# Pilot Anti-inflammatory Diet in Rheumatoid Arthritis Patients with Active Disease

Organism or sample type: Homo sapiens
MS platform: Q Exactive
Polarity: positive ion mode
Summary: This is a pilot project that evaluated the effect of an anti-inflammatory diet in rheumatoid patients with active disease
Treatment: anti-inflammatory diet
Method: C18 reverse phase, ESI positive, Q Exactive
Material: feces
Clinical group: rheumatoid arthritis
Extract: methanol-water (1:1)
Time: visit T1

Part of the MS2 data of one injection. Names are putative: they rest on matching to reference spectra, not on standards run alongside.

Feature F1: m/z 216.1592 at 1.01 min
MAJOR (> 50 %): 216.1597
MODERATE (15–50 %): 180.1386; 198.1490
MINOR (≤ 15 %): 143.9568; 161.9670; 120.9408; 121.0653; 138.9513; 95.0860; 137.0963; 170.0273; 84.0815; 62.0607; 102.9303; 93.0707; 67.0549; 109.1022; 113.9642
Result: Ion formula C11H22NO3+; adduct and structure open. (p = 0.99).
Peak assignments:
m/z 62.0607 C2H8NO+
m/z 67.0549 C5H7+
m/z 84.0815 C5H10N+
m/z 93.0707 C7H9+
m/z 95.0860 C7H11+
m/z 109.1022 C8H13+
m/z 121.0653 C8H9O+ (loss of C3H13NO2)
m/z 137.0963 C9H13O+ (loss of C2H9NO2)
m/z 180.1386 C11H18NO+ (loss of 2 H2O)
m/z 198.1490 C11H20NO2+ (loss of H2O)
m/z 216.1597 precursor

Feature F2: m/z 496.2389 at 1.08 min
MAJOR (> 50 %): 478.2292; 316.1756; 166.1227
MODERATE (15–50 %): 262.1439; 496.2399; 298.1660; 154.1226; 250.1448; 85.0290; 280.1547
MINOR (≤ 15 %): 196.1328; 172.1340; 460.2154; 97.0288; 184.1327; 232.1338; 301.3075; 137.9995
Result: C21H38NO12+; most likely C21H37NO12 as [M+H]+. No structure assigned. Likely class: Organooxygen compounds. (p = 0.97).
Peak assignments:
m/z 85.0290 C4H5O2+
m/z 97.0288 C5H5O2+
m/z 154.1226 C9H16NO+
m/z 166.1227 C10H16NO+
m/z 172.1340 C9H18NO2+
m/z 184.1327 C10H18NO2+
m/z 196.1328 C11H18NO2+
m/z 232.1338 C14H18NO2+
m/z 250.1448 C14H20NO3+
m/z 262.1439 C15H20NO3+
m/z 298.1660 C15H24NO5+
m/z 316.1756 C15H26NO6+
m/z 478.2292 C21H36NO11+ (loss of H2O)
m/z 496.2399 precursor

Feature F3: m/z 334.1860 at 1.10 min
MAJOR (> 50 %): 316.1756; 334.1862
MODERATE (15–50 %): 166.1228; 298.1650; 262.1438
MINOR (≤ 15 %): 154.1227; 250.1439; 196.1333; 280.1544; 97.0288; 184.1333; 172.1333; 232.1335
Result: C15H28NO7+; most likely C15H27NO7 as [M+H]+. No structure assigned. (p = 0.91).
Peak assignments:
m/z 97.0288 C5H5O2+
m/z 154.1227 C9H16NO+
m/z 166.1228 C10H16NO+
m/z 196.1333 C11H18NO2+
m/z 250.1439 C14H20NO3+ (loss of CH8O4)
m/z 262.1438 C15H20NO3+ (loss of H8O4)
m/z 280.1544 C15H22NO4+ (loss of 3 H2O)
m/z 298.1650 C15H24NO5+ (loss of 2 H2O)
m/z 316.1756 C15H26NO6+ (loss of H2O)
m/z 334.1862 precursor

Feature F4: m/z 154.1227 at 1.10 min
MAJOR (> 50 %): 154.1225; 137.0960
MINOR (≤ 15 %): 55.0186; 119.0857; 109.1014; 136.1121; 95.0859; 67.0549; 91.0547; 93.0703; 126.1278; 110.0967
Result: Ion formula C9H16NO+; adduct and structure open. (p = 1.00).
Peak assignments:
m/z 55.0186 C3H3O+ (loss of C6H13N)
m/z 67.0549 C5H7+ (loss of C4H9NO)
m/z 91.0547 C7H7+ (loss of C2H9NO)
m/z 93.0703 C7H9+ (loss of C2H7NO)
m/z 95.0859 C7H11+ (loss of C2H5NO)
m/z 109.1014 C8H13+ (loss of CH3NO)
m/z 110.0967 C7H12N+ (loss of C2H4O)
m/z 119.0857 C9H11+ (loss of H2O + NH3)
m/z 126.1278 C8H16N+ (loss of CO)
m/z 136.1121 C9H14N+ (loss of H2O)
m/z 137.0960 C9H13O+ (loss of NH3)
m/z 154.1225 precursor

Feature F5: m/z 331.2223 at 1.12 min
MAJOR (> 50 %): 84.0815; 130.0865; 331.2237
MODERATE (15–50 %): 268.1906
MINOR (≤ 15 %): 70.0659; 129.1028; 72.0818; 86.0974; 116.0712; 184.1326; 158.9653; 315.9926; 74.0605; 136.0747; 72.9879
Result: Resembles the [M+H]+ spectrum of Lys-C8:0 (CCCCCCCC(=O)NC(CCCCN)C(=O)O, m/z 273.2173); the precursor differs by +C2H2O2. Formula C16H30N2O5, [M+H]+. The link is tentative.
Peak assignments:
m/z 70.0659 C4H8N+
m/z 72.0818 C4H10N+
m/z 84.0815 C5H10N+
m/z 86.0974 C5H12N+
m/z 116.0712 C5H10NO2+
m/z 129.1028 C6H13N2O+
m/z 130.0865 C6H12NO2+
m/z 268.1906 C15H26NO3+ (loss of CH5NO2)
m/z 331.2237 precursor

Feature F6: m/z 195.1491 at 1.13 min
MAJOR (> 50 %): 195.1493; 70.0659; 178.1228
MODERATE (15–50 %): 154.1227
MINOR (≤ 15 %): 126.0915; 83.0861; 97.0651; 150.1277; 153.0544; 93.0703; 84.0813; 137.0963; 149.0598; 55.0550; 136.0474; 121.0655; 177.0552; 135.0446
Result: Ion formula C11H19N2O+; adduct and structure open. (p = 0.99).
Peak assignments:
m/z 55.0550 C4H7+
m/z 70.0659 C4H8N+
m/z 83.0861 C6H11+
m/z 84.0813 C5H10N+
m/z 93.0703 C7H9+
m/z 97.0651 C6H9O+ (loss of C5H10N2)
m/z 126.0915 C7H12NO+ (loss of C4H7N)
m/z 137.0963 C9H13O+ (loss of C2H6N2)
m/z 150.1277 C10H16N+ (loss of CH3NO)
m/z 154.1227 C9H16NO+ (loss of C2H3N)
m/z 178.1228 C11H16NO+ (loss of NH3)
m/z 195.1493 precursor

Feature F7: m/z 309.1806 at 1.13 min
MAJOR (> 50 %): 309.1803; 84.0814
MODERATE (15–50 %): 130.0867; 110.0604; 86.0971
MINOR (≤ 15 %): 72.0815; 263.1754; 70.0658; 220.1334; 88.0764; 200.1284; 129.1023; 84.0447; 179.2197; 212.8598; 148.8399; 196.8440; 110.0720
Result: Ion formula probably C16H25N2O4+. (p = 0.81).
Peak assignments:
m/z 70.0658 C4H8N+
m/z 72.0815 C4H10N+
m/z 84.0447 C4H6NO+
m/z 84.0814 C5H10N+
m/z 86.0971 C5H12N+
m/z 88.0764 C4H10NO+
m/z 110.0604 C6H8NO+
m/z 129.1023 C6H13N2O+
m/z 130.0867 C6H12NO2+
m/z 200.1284 C10H18NO3+
m/z 220.1334 C13H18NO2+ (loss of C3H7NO2)
m/z 263.1754 C15H23N2O2+ (loss of CH2O2)
m/z 309.1803 precursor

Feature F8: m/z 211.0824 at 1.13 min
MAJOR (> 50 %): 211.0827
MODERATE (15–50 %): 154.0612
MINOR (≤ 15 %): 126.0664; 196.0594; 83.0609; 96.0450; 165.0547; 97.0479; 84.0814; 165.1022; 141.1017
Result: [M+H]+, C8H10N4O3, Cn1c(=O)c2c(nc(O)n2C)n(C)c1=O, 1,3,7-trimethyluric acid [level 2]. Class: Imidazopyrimidines.
Peak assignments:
m/z 83.0609 C4H7N2+
m/z 126.0664 C5H8N3O+ (loss of C3H3NO2)
m/z 154.0612 C6H8N3O2+ (loss of C2H3NO)
m/z 196.0594 C7H8N4O3+•
m/z 211.0827 precursor

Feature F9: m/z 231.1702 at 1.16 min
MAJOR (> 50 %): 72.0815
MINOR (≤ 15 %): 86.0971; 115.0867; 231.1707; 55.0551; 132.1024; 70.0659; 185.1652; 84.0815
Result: C11H23N2O3+; most likely C11H22N2O3 as [M+H]+. No structure assigned. Likely class: Carboxylic acids and derivatives. (p = 0.98).
Peak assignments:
m/z 55.0551 C4H7+
m/z 70.0659 C4H8N+
m/z 72.0815 C4H10N+
m/z 86.0971 C5H12N+
m/z 115.0867 C5H11N2O+
m/z 132.1024 C6H14NO2+ (loss of C5H9NO)
m/z 185.1652 C10H21N2O+ (loss of CH2O2)
m/z 231.1707 precursor
Chance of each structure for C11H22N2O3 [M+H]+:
0.08 Valylleucine, CC(C)CC(NC(=O)C(N)C(C)C)C(=O)O
0.05 ValylIsoleucine, CCC(C)C(NC(=O)C(N)C(C)C)C(=O)O
0.87 none of these

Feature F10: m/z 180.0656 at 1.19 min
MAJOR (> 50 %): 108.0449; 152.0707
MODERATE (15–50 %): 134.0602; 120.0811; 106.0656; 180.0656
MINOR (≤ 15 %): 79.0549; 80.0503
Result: Ion formula C9H10NO3+; adduct and structure open. (p = 1.00).
Peak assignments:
m/z 79.0549 C6H7+
m/z 80.0503 C5H6N+
m/z 106.0656 C7H8N+ (loss of C2H2O3)
m/z 108.0449 C6H6NO+ (loss of C3H4O2)
m/z 134.0602 C8H8NO+ (loss of CH2O2)
m/z 152.0707 C8H10NO2+ (loss of CO)
m/z 180.0656 precursor
Chance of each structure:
0.17 2-[2-formyl-5-(hydroxymethyl)pyrrol-1-yl]propanoic acid, CC(C(=O)O)n1c(C=O)ccc1CO as [M+H-H2O]+ (in silico)
0.04 CC1C(=O)OCc2ccc(C=O)n21 as [M+H]+
0.79 none of these

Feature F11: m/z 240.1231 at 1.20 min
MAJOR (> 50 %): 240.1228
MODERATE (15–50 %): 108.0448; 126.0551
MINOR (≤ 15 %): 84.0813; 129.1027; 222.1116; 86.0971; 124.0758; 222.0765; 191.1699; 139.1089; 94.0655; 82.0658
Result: C12H18NO4+; most likely C12H17NO4 as [M+H]+. No structure assigned. (p = 0.93).
Peak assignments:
m/z 82.0658 C5H8N+
m/z 84.0813 C5H10N+
m/z 86.0971 C5H12N+
m/z 94.0655 C6H8N+
m/z 108.0448 C6H6NO+
m/z 124.0758 C7H10NO+
m/z 126.0551 C6H8NO2+
m/z 240.1228 precursor

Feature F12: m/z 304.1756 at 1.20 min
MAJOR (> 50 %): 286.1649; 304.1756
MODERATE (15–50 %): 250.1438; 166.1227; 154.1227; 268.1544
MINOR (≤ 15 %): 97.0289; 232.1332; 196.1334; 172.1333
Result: C14H26NO6+; most likely C14H25NO6 as [M+H]+. No structure assigned. (p = 0.99).
Peak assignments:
m/z 97.0289 C5H5O2+
m/z 154.1227 C9H16NO+
m/z 166.1227 C10H16NO+
m/z 196.1334 C11H18NO2+
m/z 232.1332 C14H18NO2+ (loss of H8O4)
m/z 250.1438 C14H20NO3+ (loss of 3 H2O)
m/z 268.1544 C14H22NO4+ (loss of 2 H2O)
m/z 286.1649 C14H24NO5+ (loss of H2O)
m/z 304.1756 precursor
Chance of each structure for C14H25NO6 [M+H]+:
0.14 O=C(O)CC1(CNCC2(O)OCC(O)C2O)CCCCC1 (in silico)
0.03 CC(C)CC1CC(=O)N(CC2(O)OCC(O)C(O)C2O)C1
0.83 none of these
